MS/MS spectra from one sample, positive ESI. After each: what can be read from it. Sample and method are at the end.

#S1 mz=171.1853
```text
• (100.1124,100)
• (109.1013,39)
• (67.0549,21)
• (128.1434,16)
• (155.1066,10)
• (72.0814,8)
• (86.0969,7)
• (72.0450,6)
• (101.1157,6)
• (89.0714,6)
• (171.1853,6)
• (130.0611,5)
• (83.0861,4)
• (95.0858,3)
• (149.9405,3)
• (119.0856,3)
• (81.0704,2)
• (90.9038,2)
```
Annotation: Likely formula C10H22N2 ([M+H]+, ion C10H23N2+). Confidence 0.91. Elutes at 7.1 min.
Assigned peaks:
- m/z 67.0549 C5H7+
- m/z 72.0814 C4H10N+ (loss of C6H13N)
- m/z 86.0969 C5H12N+ (loss of C5H11N)
- m/z 100.1124 C6H14N+ (loss of C4H9N)
- m/z 128.1434 C8H18N+ (loss of C2H5N)
- m/z 171.1853 C10H23N2+ precursor

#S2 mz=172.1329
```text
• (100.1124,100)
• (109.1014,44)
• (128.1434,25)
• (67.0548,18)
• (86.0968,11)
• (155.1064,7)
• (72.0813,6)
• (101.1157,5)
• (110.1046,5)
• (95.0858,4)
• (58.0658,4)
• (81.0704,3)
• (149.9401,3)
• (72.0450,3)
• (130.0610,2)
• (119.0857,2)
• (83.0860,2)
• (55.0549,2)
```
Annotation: The ion is C9H18NO2+. Confidence 1.00. Elutes at 7.1 min.
Assigned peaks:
- m/z 67.0548 C5H7+
- m/z 109.1014 C8H13+ (loss of CH5NO2)
- m/z 155.1064 C9H15O2+ (loss of NH3)

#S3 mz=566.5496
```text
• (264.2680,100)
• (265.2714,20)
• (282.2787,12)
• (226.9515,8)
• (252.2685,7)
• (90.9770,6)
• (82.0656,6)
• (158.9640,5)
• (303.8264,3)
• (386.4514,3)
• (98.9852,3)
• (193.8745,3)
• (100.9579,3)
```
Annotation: Head-group and chain ions give ceramide: Cer 18:1;O2/18:0, C36H71NO3, [M+H]+. Elutes at 7.2 min.
Assigned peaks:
- m/z 82.0656 C5H8N+
- m/z 252.2685 C17H34N+
- m/z 264.2680 C18H34N+
- m/z 282.2787 C18H36NO+

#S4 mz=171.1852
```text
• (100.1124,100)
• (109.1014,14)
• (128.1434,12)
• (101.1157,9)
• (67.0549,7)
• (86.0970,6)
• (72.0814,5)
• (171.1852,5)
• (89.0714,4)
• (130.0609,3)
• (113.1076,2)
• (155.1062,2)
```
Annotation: Likely formula C10H22N2 ([M+H]+, ion C10H23N2+). Confidence 0.91. Elutes at 7.4 min.
Assigned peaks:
- m/z 67.0549 C5H7+
- m/z 72.0814 C4H10N+ (loss of C6H13N)
- m/z 86.0970 C5H12N+ (loss of C5H11N)
- m/z 100.1124 C6H14N+ (loss of C4H9N)
- m/z 128.1434 C8H18N+ (loss of C2H5N)
- m/z 171.1852 C10H23N2+ precursor

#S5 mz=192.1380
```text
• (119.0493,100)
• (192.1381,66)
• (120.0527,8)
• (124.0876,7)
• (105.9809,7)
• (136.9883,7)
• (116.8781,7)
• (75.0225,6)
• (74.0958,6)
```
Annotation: The ion is C12H18NO+. Confidence 1.00. Elutes at 7.5 min.
Assigned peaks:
- m/z 74.0958 C4H12N+
- m/z 119.0493 C8H7O+ (loss of C4H11N)
- m/z 192.1381 C12H18NO+ precursor

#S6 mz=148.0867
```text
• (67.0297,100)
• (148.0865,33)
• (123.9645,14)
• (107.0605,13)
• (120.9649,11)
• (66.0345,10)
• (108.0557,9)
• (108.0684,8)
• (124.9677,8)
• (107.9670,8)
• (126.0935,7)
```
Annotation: The ion is C8H10N3+. Confidence 1.00. Elutes at 7.5 min.
Ranked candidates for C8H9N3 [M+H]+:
- 18% 5,7-dimethylimidazo[1,2-a]pyrimidine, Cc1cc(C)n2ccnc2n1
- 82% other
Assigned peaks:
- m/z 66.0345 C4H4N+ (loss of C4H6N2)
- m/z 67.0297 C3H3N2+ (loss of C5H7N)
- m/z 107.0605 C6H7N2+ (loss of C2H3N)
- m/z 108.0557 C5H6N3+ (loss of C3H4)
- m/z 148.0865 C8H10N3+ precursor

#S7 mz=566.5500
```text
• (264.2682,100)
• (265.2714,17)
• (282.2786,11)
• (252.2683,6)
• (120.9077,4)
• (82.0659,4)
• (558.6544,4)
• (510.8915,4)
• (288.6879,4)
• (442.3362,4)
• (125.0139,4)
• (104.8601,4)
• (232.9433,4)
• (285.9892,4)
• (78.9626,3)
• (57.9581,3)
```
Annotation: ceramide; Cer 18:1;O2/18:0; C36H71NO3; [M+H]+. Elutes at 7.6 min.
Assigned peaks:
- m/z 82.0659 C5H8N+
- m/z 252.2683 C17H34N+
- m/z 264.2682 C18H34N+
- m/z 282.2786 C18H36NO+

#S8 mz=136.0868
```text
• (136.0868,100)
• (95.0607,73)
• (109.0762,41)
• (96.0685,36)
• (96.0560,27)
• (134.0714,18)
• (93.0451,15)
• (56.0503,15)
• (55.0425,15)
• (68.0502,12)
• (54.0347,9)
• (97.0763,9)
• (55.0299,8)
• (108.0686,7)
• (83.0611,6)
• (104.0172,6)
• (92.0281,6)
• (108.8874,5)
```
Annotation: The ion is C7H10N3+. Confidence 0.94. Elutes at 7.6 min.
Assigned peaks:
- m/z 54.0347 C3H4N+ (loss of C4H6N2)
- m/z 55.0299 C2H3N2+ (loss of C5H7N)
- m/z 56.0503 C3H6N+ (loss of C4H4N2)
- m/z 68.0502 C4H6N+ (loss of C3H4N2)
- m/z 83.0611 C4H7N2+ (loss of C3H3N)
- m/z 93.0451 C5H5N2+ (loss of C2H5N)
- m/z 95.0607 C5H7N2+ (loss of C2H3N)
- m/z 96.0560 C4H6N3+ (loss of C3H4)
- m/z 97.0763 C5H9N2+ (loss of C2HN)
- m/z 109.0762 C6H9N2+ (loss of HCN)
- m/z 136.0868 C7H10N3+ precursor

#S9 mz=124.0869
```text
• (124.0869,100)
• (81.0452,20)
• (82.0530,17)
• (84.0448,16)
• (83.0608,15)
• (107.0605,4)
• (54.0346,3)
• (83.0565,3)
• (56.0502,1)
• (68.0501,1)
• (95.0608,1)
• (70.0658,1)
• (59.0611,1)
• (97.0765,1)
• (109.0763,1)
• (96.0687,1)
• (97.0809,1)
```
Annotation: The ion is C6H10N3+. Confidence 0.98. Elutes at 7.7 min.
Assigned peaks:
- m/z 54.0346 C3H4N+ (loss of C3H6N2)
- m/z 56.0502 C3H6N+ (loss of C3H4N2)
- m/z 59.0611 C2H7N2+ (loss of C4H3N)
- m/z 68.0501 C4H6N+ (loss of C2H4N2)
- m/z 70.0658 C4H8N+ (loss of C2H2N2)
- m/z 81.0452 C4H5N2+ (loss of C2H5N)
- m/z 83.0608 C4H7N2+ (loss of C2H3N)
- m/z 95.0608 C5H7N2+ (loss of CH3N)
- m/z 97.0765 C5H9N2+ (loss of HCN)
- m/z 107.0605 C6H7N2+ (loss of NH3)
- m/z 124.0869 C6H10N3+ precursor

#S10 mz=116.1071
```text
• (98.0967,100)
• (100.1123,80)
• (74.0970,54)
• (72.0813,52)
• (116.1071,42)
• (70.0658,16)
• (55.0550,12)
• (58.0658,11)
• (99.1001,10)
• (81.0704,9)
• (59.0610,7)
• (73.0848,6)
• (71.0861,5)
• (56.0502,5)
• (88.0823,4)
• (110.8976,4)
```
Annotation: The ion is C6H14NO+. Likely class: Organooxygen compounds. Confidence 1.00. Elutes at 7.8 min.
Assigned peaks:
- m/z 55.0550 C4H7+ (loss of C2H7NO)
- m/z 56.0502 C3H6N+ (loss of C3H8O)
- m/z 58.0658 C3H8N+ (loss of C3H6O)
- m/z 70.0658 C4H8N+ (loss of C2H6O)
- m/z 71.0861 C5H11+ (loss of CH3NO)
- m/z 72.0813 C4H10N+ (loss of C2H4O)
- m/z 74.0970 C4H12N+ (loss of C2H2O)
- m/z 81.0704 C6H9+ (loss of H2O + NH3)
- m/z 98.0967 C6H12N+ (loss of H2O)
- m/z 116.1071 C6H14NO+ precursor

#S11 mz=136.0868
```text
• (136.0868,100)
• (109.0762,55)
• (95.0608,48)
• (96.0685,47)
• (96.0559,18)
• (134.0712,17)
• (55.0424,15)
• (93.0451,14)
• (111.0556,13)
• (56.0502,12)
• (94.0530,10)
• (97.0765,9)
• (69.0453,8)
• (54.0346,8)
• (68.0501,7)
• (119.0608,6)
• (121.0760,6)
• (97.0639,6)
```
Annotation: The ion is C7H10N3+. Confidence 0.94. Elutes at 7.8 min.
Assigned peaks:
- m/z 54.0346 C3H4N+ (loss of C4H6N2)
- m/z 56.0502 C3H6N+ (loss of C4H4N2)
- m/z 68.0501 C4H6N+ (loss of C3H4N2)
- m/z 69.0453 C3H5N2+ (loss of C4H5N)
- m/z 93.0451 C5H5N2+ (loss of C2H5N)
- m/z 94.0530 C5H6N2+•
- m/z 95.0608 C5H7N2+ (loss of C2H3N)
- m/z 96.0559 C4H6N3+ (loss of C3H4)
- m/z 97.0765 C5H9N2+ (loss of C2HN)
- m/z 109.0762 C6H9N2+ (loss of HCN)
- m/z 119.0608 C7H7N2+ (loss of NH3)
- m/z 136.0868 C7H10N3+ precursor

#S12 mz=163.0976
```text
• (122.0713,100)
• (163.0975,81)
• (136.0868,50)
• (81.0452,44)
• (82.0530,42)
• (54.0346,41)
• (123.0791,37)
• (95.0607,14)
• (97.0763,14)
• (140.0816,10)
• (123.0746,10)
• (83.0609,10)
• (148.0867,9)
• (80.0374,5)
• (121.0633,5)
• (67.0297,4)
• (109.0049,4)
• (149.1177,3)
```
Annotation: The ion is C8H11N4+. Confidence 1.00. Elutes at 7.9 min.
Assigned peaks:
- m/z 54.0346 C3H4N+
- m/z 81.0452 C4H5N2+ (loss of C4H6N2)
- m/z 83.0609 C4H7N2+ (loss of C4H4N2)
- m/z 95.0607 C5H7N2+ (loss of C3H4N2)
- m/z 97.0763 C5H9N2+ (loss of C3H2N2)
- m/z 122.0713 C6H8N3+ (loss of C2H3N)
- m/z 123.0791 C6H9N3+•
- m/z 136.0868 C7H10N3+ (loss of HCN)
- m/z 163.0975 C8H11N4+ precursor

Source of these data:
Acquired on: Q Exactive
Study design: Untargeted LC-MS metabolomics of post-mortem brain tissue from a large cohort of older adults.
Sample metadata: run type: blank
Data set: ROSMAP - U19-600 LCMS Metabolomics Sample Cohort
Tags: brain
Repository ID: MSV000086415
